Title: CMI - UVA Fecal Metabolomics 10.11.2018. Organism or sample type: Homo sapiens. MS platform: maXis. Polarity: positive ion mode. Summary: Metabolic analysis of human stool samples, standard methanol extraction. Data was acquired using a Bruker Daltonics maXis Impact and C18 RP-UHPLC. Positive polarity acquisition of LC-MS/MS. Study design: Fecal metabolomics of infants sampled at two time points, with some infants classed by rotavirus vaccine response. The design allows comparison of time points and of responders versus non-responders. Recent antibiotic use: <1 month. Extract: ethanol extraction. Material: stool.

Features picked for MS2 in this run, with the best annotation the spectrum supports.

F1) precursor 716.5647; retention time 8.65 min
s (above 50% of base peak): 264.2690 [C18H34N+]. m (15-50%): 252.2682 [C17H34N+] 265.2733 518.5011 536.5026 [C34H66NO3+] 698.5552 [C40H76NO8+ (loss of H2O)]. w (below 15%): 111.1172 [C8H15+] 123.1163 [C9H15+] 155.1126 184.0752 [C12H10NO+] 253.2674 445.2019 519.4958 520.5080 [C34H66NO2+] 537.5028 [C38H65O+] 699.5170 699.5571 700.5851.
Which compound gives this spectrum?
Likely formula C40H77NO9 ([M+H]+, ion C40H78NO9+).

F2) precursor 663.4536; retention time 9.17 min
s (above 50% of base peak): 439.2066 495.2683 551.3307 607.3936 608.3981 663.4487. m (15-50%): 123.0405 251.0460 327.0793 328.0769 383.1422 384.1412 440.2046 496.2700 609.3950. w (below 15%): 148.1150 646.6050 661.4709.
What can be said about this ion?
Unassigned.

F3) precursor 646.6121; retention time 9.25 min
s (above 50% of base peak): 264.2681 [C18H34N+]. m (15-50%): 262.2526 [C18H32N+] 265.2722 337.1060 610.5903 628.6019 [C42H78NO2+ (loss of H2O)] 629.6027. w (below 15%): 177.1280 [C12H17O+] 252.2675 263.2574 264.2315 [C17H30NO+] 266.2673 280.2605 282.2784 [C18H36NO+] 283.2851 598.5954 611.6014 630.6204.
Identity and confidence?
ceramide; Cer 42:3;O2; C42H79NO3; [M+H]+.

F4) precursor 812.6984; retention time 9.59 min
s (above 50% of base peak): 264.2690 [C18H34N+]. m (15-50%): 265.2744 632.6362 794.6919. w (below 15%): 117.0952 123.0392 175.0584 252.2710 266.2776 266.9987 282.2796 [C18H36NO+] 283.2820 302.2086 614.6316 615.6172 616.6362 633.6414 795.6899.
Annotation?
HexCer 18:1;O2/24:0, C48H93NO8, [M+H]+; hexosylceramide by its class-specific fragments.
